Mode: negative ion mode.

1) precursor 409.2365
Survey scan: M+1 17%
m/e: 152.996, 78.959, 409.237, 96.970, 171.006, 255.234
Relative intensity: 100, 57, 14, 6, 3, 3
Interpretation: Composition C19H38O7P-; not identified further. (p = 1.00). It comes off at 4.3 min. Collision energy 40.
Fragment ions: m/z 78.959 O3P-; m/z 96.970 H2O4P-; m/z 152.996 C3H6O5P-; m/z 409.237 C19H38O7P- precursor

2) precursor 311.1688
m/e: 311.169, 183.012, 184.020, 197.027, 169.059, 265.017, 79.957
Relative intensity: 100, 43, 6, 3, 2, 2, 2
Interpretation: Likely formula C17H28O3S ([M-H]-, ion C17H27O3S-). Class: Benzene and substituted derivatives. (p = 0.99). It comes off at 4.1 min. Collision energy 40.
Fragment ions: m/z 183.012 C8H7O3S-; m/z 184.020 C8H8O3S-•; m/z 197.027 C9H9O3S-; m/z 311.169 C17H27O3S- precursor
Chance of each structure for C17H28O3S [M-H]-: 4-undecan-3-ylbenzenesulfonic acid, CCCCCCCCC(CC)c1ccc(S(=O)(=O)O)cc1: 0.13; 4-undecan-6-ylbenzenesulfonic acid, CCCCCC(CCCCC)c1ccc(S(=O)(=O)O)cc1: 0.11; C11-LAS, CCCCCCC(CCCC)c1ccc(S(=O)(=O)O)cc1: 0.07; 4-undecan-2-ylbenzenesulfonic acid, CCCCCCCCCC(C)c1ccc(S(=O)(=O)O)cc1: 0.07; other: 0.62

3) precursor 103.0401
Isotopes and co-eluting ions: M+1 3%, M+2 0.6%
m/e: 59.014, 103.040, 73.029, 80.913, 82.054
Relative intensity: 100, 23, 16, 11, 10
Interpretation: Composition C4H7O3-; not identified further. (p = 0.99). It comes off at 4.3 min. Collision energy 40.
Fragment ions: m/z 59.014 C2H3O2-; m/z 73.029 C3H5O2-; m/z 103.040 C4H7O3- precursor

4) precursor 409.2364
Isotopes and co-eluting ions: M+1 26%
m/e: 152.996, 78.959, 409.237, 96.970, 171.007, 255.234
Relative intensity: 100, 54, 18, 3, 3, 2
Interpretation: Composition C19H38O7P-; not identified further. Class: Glycerophospholipids. (p = 1.00). It comes off at 4.5 min. Collision energy 40.
Fragment ions: m/z 78.959 O3P-; m/z 152.996 C3H6O5P-; m/z 409.237 C19H38O7P- precursor

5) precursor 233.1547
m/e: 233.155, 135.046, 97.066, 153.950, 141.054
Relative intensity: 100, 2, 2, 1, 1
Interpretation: Composition C15H21O2-; not identified further. (p = 0.99). It comes off at 4.0 min. Collision energy 40.
Fragment ions: m/z 97.066 C6H9O-; m/z 135.046 C8H7O2-; m/z 233.155 C15H21O2- precursor

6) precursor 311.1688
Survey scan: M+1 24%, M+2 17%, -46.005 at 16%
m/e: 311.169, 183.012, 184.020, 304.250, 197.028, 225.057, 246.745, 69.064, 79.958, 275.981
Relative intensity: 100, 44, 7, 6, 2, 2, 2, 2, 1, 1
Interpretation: Composition C17H27O3S-; not identified further. (p = 1.00). It comes off at 4.3 min. Collision energy 40.
Fragment ions: m/z 183.012 C8H7O3S-; m/z 184.020 C8H8O3S-•; m/z 197.028 C9H9O3S-; m/z 311.169 C17H27O3S- precursor

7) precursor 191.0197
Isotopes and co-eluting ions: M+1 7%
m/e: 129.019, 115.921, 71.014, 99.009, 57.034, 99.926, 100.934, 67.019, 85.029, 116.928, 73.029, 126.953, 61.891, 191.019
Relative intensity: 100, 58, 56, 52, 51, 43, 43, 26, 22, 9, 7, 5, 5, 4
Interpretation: Likely formula C6H8O7 ([M-H]-, ion C6H7O7-). (p = 0.99). It comes off at 4.4 min. Collision energy 40.
Fragment ions: m/z 57.034 C3H5O-; m/z 67.019 C4H3O-; m/z 71.014 C3H3O2-; m/z 73.029 C3H5O2-; m/z 85.029 C4H5O2-; m/z 99.009 C4H3O3-; m/z 129.019 C5H5O4-; m/z 191.019 C6H7O7- precursor
Chance of each structure for C6H8O7 [M-H]-: Citric acid, O=C(O)CC(O)(CC(=O)O)C(=O)O: 0.30; O=C(O)C1(O)C(=O)OC(CO)C1O: 0.08; Isocitric acid, O=C(O)CC(C(=O)O)C(O)C(=O)O: 0.07; galactaro-1,5-lactone, O=C1OC(C(=O)O)C(O)C(O)C1O: 0.06; O=C(O)C(O)C1OC(O)C(=O)C1O (in silico): 0.03; other: 0.46

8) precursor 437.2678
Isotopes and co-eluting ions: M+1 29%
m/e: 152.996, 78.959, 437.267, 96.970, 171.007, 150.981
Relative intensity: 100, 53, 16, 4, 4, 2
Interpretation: LPA 18:0, C21H43O7P, [M-H]- (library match). Branching and the place of the chain on the backbone are not determined. It comes off at 4.5 min. Collision energy 40.
Fragment ions: m/z 78.959 O3P-; m/z 96.970 H2O4P-; m/z 150.981 C3H4O5P-; m/z 152.996 C3H6O5P-; m/z 171.007 C3H8O6P-; m/z 437.267 C21H42O7P- precursor

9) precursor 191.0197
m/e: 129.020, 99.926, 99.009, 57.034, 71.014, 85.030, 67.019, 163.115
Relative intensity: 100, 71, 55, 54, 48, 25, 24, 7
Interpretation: Likely formula C6H8O7 ([M-H]-, ion C6H7O7-). (p = 1.00). It comes off at 4.0 min. Collision energy 40.
Fragment ions: m/z 57.034 C3H5O-; m/z 67.019 C4H3O-; m/z 71.014 C3H3O2-; m/z 85.030 C4H5O2-; m/z 99.009 C4H3O3-; m/z 129.020 C5H5O4-
Chance of each structure for C6H8O7 [M-H]-: Citric acid, O=C(O)CC(O)(CC(=O)O)C(=O)O: 0.30; O=C(O)C1(O)C(=O)OC(CO)C1O: 0.08; Isocitric acid, O=C(O)CC(C(=O)O)C(O)C(=O)O: 0.07; galactaro-1,5-lactone, O=C1OC(C(=O)O)C(O)C(O)C1O: 0.06; O=C(O)C(O)C1OC(O)C(=O)C1O (in silico): 0.03; other: 0.46

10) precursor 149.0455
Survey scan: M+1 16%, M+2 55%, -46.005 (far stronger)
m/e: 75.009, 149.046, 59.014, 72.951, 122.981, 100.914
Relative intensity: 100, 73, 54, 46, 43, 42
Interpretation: Composition C5H9O5-; not identified further. (p = 0.99). It comes off at 4.3 min. Collision energy 40.
Fragment ions: m/z 59.014 C2H3O2-; m/z 75.009 C2H3O3-; m/z 149.046 C5H9O5- precursor

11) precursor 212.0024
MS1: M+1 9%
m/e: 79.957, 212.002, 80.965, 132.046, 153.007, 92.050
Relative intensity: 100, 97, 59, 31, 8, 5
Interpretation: C8H7NO4S, seen as [M-H]-. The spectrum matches Indoxyl sulfate, c1ccc2c(OS(=O)(=O)O)c[nH]c2c1 (MSI level 2). It comes off at 4.0 min. Collision energy 40.
Fragment ions: m/z 80.965 HO3S-; m/z 92.050 C6H6N-; m/z 132.046 C8H6NO- from *Oc1c[nH]c2ccccc12; m/z 212.002 C8H6NO4S- precursor

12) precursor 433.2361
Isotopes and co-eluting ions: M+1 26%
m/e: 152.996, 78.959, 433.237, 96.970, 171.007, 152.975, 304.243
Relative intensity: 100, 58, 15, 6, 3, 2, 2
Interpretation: Likely formula C21H39O7P ([M-H]-, ion C21H38O7P-). (p = 1.00). It comes off at 4.1 min. Collision energy 40.
Fragment ions: m/z 78.959 O3P-; m/z 96.970 H2O4P-; m/z 152.996 C3H6O5P-; m/z 433.237 C21H38O7P- precursor

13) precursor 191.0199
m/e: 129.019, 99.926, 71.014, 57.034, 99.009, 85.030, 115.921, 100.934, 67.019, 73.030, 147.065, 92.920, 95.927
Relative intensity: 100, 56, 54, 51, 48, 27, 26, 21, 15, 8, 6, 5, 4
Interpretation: Likely formula C6H8O7 ([M-H]-, ion C6H7O7-). (p = 1.00). It comes off at 4.2 min. Collision energy 40.
Fragment ions: m/z 57.034 C3H5O-; m/z 67.019 C4H3O-; m/z 71.014 C3H3O2-; m/z 73.030 C3H5O2-; m/z 85.030 C4H5O2-; m/z 99.009 C4H3O3-; m/z 129.019 C5H5O4-
Chance of each structure for C6H8O7 [M-H]-: Citric acid, O=C(O)CC(O)(CC(=O)O)C(=O)O: 0.30; O=C(O)C1(O)C(=O)OC(CO)C1O: 0.08; Isocitric acid, O=C(O)CC(C(=O)O)C(O)C(=O)O: 0.07; galactaro-1,5-lactone, O=C1OC(C(=O)O)C(O)C(O)C1O: 0.06; O=C(O)C(O)C1OC(O)C(=O)C1O (in silico): 0.03; other: 0.46

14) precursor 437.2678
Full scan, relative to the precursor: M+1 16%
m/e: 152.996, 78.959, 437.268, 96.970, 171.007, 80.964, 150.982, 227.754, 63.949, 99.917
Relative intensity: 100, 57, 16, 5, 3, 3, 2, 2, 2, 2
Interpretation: C21H43O7P, seen as [M-H]-: LPA 18:0. It comes off at 4.1 min. Collision energy 40.
Fragment ions: m/z 78.959 O3P-; m/z 96.970 H2O4P-; m/z 152.996 C3H6O5P-; m/z 171.007 C3H8O6P-; m/z 437.268 C21H42O7P- precursor

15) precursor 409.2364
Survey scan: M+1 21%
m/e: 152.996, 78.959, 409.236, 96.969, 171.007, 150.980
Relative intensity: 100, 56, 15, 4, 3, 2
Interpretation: Composition C19H38O7P-; not identified further. (p = 1.00). It comes off at 4.1 min. Collision energy 40.
Fragment ions: m/z 78.959 O3P-; m/z 152.996 C3H6O5P-; m/z 409.236 C19H38O7P- precursor

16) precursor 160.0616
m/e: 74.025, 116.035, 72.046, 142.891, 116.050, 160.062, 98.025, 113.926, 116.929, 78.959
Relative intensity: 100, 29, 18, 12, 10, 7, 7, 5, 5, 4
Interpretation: C6H11NO4, [M-H]-: O=C(O)C(NC(C)=O)C(C)O or an isomer (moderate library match). It comes off at 4.0 min. Collision energy 40.
Fragment ions: m/z 72.046 C3H6NO-; m/z 74.025 C2H4NO2-; m/z 98.025 C4H4NO2-; m/z 116.035 C4H6NO3-; m/z 160.062 C6H10NO4- precursor

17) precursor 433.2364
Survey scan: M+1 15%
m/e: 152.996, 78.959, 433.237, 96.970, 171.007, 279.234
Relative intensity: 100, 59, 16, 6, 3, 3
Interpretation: Likely formula C21H39O7P ([M-H]-, ion C21H38O7P-). (p = 1.00). It comes off at 4.4 min. Collision energy 40.
Fragment ions: m/z 78.959 O3P-; m/z 96.970 H2O4P-; m/z 152.996 C3H6O5P-; m/z 433.237 C21H38O7P- precursor

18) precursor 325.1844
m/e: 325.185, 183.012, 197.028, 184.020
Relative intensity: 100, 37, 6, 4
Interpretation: Likely formula C18H30O3S ([M-H]-, ion C18H29O3S-). Class: Benzene and substituted derivatives. (p = 1.00). It comes off at 4.0 min. Collision energy 40.
Fragment ions: m/z 183.012 C8H7O3S-; m/z 184.020 C8H8O3S-•; m/z 197.028 C9H9O3S-; m/z 325.185 C18H29O3S- precursor
Chance of each structure for C18H30O3S [M-H]-: 4-dodecan-3-ylbenzenesulfonic acid, CCCCCCCCCC(CC)c1ccc(S(=O)(=O)O)cc1: 0.09; 4-dodecan-6-ylbenzenesulfonic acid, CCCCCCC(CCCCC)c1ccc(S(=O)(=O)O)cc1: 0.09; 4-dodecan-2-ylbenzenesulfonic acid, CCCCCCCCCCC(C)c1ccc(S(=O)(=O)O)cc1: 0.06; Dodecylbenzenesulfonic acid, CCCCCCCCCCCCc1ccc(S(=O)(=O)O)cc1: 0.05; other: 0.71

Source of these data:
Instrument: Thermo Q Exactive HF-X Orbitrap
Study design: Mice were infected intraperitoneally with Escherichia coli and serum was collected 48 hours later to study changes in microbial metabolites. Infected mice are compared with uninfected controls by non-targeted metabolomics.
Method: negative ion data-dependent MS/MS
Run type: pooled QC
Run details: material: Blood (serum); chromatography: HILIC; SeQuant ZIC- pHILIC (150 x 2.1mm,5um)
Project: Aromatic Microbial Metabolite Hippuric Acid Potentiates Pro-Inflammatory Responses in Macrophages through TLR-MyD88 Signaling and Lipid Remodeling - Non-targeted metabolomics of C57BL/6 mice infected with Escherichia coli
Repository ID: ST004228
